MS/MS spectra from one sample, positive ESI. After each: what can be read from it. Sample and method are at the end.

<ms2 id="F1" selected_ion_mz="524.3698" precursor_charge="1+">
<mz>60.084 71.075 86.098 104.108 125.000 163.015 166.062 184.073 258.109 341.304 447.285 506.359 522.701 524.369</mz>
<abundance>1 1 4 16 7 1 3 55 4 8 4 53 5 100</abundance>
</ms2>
Lipid: LPC 18:0 (C26H54NO7P, [M+H]+). tR 2.5 min.
Peaks:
  104.108 C5H14NO+
  125.000 C2H6O4P+
  166.062 C5H13NO3P+
  258.109 C8H21NO6P+
  341.304 C21H41O3+
  447.285 C23H44O6P+ (C3H11NO lost)
  506.359 C26H53NO6P+ (H2O lost)
  524.369 C26H55NO7P+ (precursor)

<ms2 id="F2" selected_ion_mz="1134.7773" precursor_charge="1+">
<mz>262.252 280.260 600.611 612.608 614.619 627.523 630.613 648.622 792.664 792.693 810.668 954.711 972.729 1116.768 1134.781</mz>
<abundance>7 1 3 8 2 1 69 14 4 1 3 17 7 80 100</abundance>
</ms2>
The ion is C60H112NO18+. Class: Sphingolipids. (p = 0.98). tR 7.6 min.
Peaks:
  262.252 C18H32N+
  630.613 C42H80NO2+
  648.622 C42H82NO3+
  792.664 C48H90NO7+
  954.711 C50H100NO15+
  972.729 C54H102NO13+
  1116.768 C60H110NO17+ (H2O lost)
  1134.781 C60H112NO18+ (precursor)

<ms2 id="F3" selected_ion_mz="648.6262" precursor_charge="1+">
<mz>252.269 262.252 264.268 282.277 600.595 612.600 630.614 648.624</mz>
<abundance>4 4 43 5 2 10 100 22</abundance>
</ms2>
Fragments are those of a ceramide. Mass fits Cer 18:1;O2/24:1, C42H81NO3, as [M+H]+. tR 8.3 min.
Peaks:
  264.268 C18H34N+
  282.277 C18H36NO+
  630.614 C42H80NO2+ (H2O lost)
  648.624 C42H82NO3+ (precursor)

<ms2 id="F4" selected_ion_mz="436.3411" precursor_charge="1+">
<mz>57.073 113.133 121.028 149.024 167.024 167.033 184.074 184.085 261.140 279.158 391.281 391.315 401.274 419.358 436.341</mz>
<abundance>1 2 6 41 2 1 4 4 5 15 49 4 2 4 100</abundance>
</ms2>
Ion C26H46NO4+, likely [M+NH4]+ of C26H42O4; structure open. (p = 0.91). tR 3.3 min.
Peaks:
  121.028 C7H5O2+
  149.024 C8H5O3+
  279.158 C16H23O4+
  391.281 C24H39O4+ (C2H7N lost)
  436.341 C26H46NO4+ (precursor)

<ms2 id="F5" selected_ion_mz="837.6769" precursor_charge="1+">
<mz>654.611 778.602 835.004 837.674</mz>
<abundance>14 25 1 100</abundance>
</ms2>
[M+Na]+ of SM 42:1;O2, C47H95N2O6P. (p = 0.94). tR 8.3 min.
Peaks:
  778.602 C44H86NNaO6P+ (C3H9N lost)
  837.674 C47H95N2NaO6P+ (precursor)

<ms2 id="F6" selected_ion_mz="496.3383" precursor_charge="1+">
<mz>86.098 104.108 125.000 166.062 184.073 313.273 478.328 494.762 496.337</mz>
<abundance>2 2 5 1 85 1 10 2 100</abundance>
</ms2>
lysophosphatidylcholine; LPC 16:0; C24H50NO7P; [M+H]+. tR 1.4 min.
Peaks:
  125.000 C2H6O4P+
  478.328 C24H49NO6P+ (H2O lost)
  496.337 C24H51NO7P+ (precursor)

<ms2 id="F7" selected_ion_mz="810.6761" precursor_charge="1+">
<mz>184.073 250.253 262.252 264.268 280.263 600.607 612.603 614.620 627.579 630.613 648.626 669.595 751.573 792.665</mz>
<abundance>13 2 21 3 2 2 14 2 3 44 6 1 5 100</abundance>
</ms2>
The ion is C48H92NO8+. Class: Sphingolipids. (p = 1.00). tR 7.9 min.
Peaks:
  262.252 C18H32N+
  612.603 C42H78NO+
  630.613 C42H80NO2+
  648.626 C42H82NO3+
  792.665 C48H90NO7+ (H2O lost)

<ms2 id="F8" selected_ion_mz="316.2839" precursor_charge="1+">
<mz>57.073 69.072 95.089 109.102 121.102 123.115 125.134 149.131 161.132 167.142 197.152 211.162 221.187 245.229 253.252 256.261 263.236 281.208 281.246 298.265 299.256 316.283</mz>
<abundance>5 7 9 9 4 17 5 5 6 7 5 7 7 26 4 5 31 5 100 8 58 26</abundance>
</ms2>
Ion C18H38NO3+, likely [M+NH4]+ of C18H34O3; structure open. (p = 0.94). tR 0.8 min.
Possible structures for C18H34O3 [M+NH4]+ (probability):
  10-Oxooctadecanoic acid, CCCCCCCCC(=O)CCCCCCCCC(=O)O, p=0.19
  FA 18:1+1O, CCCCCCCCC1OC1CCCCCCCC(=O)O, p=0.13
  9-Oxooctadecanoic acid, CCCCCCCCCC(=O)CCCCCCCC(=O)O, p=0.10
  8-oxo-octadecanoic acid, CCCCCCCCCCC(=O)CCCCCCC(=O)O, p=0.03
  12-Oxooctadecanoic acid, CCCCCCC(=O)CCCCCCCCCCC(=O)O, p=0.03
  something else, p=0.52
Peaks:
  109.102 C8H13+
  121.102 C9H13+
  123.115 C9H15+
  125.134 C9H17+
  149.131 C11H17+
  161.132 C12H17+
  167.142 C11H19O+
  253.252 C17H33O+ (CH5NO2 lost)
  256.261 C16H34NO+ (C2H4O2 lost)
  263.236 C18H31O+ (2 H2O + NH3 lost)
  281.246 C18H33O2+ (H2O + NH3 lost)
  299.256 C18H35O3+ (NH3 lost)
  316.283 C18H38NO3+ (precursor)

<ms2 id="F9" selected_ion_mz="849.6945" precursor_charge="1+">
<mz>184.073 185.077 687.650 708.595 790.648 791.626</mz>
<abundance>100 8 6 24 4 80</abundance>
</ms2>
The ion is C47H98N2O8P+. Class: Glycerophospholipids. (p = 0.95). tR 7.9 min.
Peaks:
  687.650 C41H88N2O3P+
  708.595 C39H83NO7P+
  791.626 C43H88N2O8P+ (C4H10 lost)

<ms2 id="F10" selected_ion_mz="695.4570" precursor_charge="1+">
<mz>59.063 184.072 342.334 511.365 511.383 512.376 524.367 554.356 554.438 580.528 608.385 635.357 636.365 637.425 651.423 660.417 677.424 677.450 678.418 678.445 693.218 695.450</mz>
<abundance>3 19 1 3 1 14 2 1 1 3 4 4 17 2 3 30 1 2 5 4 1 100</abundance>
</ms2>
Ion C41H56FN8O+; neutral C41H55FN8O, RDBE 18; structure open. tR 2.7 min.
Peaks:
  608.385 C37H47FN7+ (C4H9NO lost)
  660.417 C41H51FN7+ (H2O + NH3 lost)
  677.450 C41H54FN8+ (H2O lost)
  695.450 C41H56FN8O+ (precursor)

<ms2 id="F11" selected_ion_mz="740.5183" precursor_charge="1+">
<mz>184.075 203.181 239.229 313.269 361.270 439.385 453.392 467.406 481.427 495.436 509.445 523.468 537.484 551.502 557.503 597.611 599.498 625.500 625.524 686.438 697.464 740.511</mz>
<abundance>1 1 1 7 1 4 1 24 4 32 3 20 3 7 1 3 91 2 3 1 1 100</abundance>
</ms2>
PE 36:4, C41H74NO8P, [M+H]+; phosphatidylethanolamine by its class-specific fragments. Sum composition; the individual chains are not resolved. tR 9.7 min.
Peaks:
  467.406 C29H55O4+
  523.468 C33H63O4+
  551.502 C35H67O4+

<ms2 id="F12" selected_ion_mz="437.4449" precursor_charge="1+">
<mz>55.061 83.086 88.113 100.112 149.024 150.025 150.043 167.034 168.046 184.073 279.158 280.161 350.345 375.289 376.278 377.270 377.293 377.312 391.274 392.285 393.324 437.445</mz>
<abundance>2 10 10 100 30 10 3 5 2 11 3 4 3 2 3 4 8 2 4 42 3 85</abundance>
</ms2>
Ion C28H57N2O+, likely [M+H]+ of C28H56N2O; structure open. (p = 0.94). tR 4.5 min.
Peaks:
  83.086 C6H11+
  88.113 C5H14N+
  100.112 C6H14N+
  437.445 C28H57N2O+ (precursor)

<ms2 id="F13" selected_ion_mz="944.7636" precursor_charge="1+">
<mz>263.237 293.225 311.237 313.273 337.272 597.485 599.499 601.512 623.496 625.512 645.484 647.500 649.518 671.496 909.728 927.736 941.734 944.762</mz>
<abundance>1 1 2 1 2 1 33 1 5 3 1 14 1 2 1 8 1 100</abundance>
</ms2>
[M+NH4]+ of TG 58:10, C61H98O6 (rule-based lipid annotation). tR 9.9 min.
Peaks:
  311.237 C22H31O+
  337.272 C21H37O3+
  599.499 C39H67O4+
  625.512 C41H69O4+
  647.500 C43H67O4+
  671.496 C45H67O4+
  927.736 C61H99O6+ (NH3 lost)
  944.762 C61H102NO6+ (precursor)

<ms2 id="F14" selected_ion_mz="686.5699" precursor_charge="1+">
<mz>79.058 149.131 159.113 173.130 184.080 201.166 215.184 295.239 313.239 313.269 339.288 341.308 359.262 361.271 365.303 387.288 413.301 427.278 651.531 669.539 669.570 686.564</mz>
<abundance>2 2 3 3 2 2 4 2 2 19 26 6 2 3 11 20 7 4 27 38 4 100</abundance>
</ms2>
Lipid: DG 40:6 (C43H72O5, [M+NH4]+). tR 7.7 min.
Peaks:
  149.131 C11H17+
  295.239 C22H31+
  313.239 C18H33O4+
  339.288 C21H39O3+
  361.271 C23H37O3+
  365.303 C23H41O3+
  387.288 C25H39O3+
  413.301 C27H41O3+
  651.531 C43H71O4+ (H2O + NH3 lost)
  669.539 C43H73O5+ (NH3 lost)
  686.564 C43H76NO5+ (precursor)

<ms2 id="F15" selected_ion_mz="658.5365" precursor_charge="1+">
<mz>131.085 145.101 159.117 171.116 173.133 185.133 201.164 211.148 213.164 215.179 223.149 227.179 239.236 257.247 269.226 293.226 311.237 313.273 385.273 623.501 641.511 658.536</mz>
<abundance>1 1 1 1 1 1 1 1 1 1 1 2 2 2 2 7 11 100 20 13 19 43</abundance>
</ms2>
[M+NH4]+ of DG 16:0_22:6, C41H68O5 (rule-based lipid annotation). Chain lengths come from the fragments; sn-positions and double-bond positions are open. tR 7.4 min.
Peaks:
  293.226 C22H29+
  311.237 C22H31O+
  313.273 C19H37O3+
  385.273 C25H37O3+
  623.501 C41H67O4+ (H2O + NH3 lost)
  641.511 C41H69O5+ (NH3 lost)
  658.536 C41H72NO5+ (precursor)

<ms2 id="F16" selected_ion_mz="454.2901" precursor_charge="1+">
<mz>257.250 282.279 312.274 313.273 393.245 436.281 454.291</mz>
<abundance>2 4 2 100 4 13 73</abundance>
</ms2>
Lipid: LPE 16:0 (C21H44NO7P, [M+H]+). tR 1.5 min.
Peaks:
  313.273 C19H37O3+
  436.281 C21H43NO6P+ (H2O lost)
  454.291 C21H45NO7P+ (precursor)

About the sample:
Sample origin: Mus musculus
This injection: health: control; genotype: db/m; material: kidney; enos background: +/+
Data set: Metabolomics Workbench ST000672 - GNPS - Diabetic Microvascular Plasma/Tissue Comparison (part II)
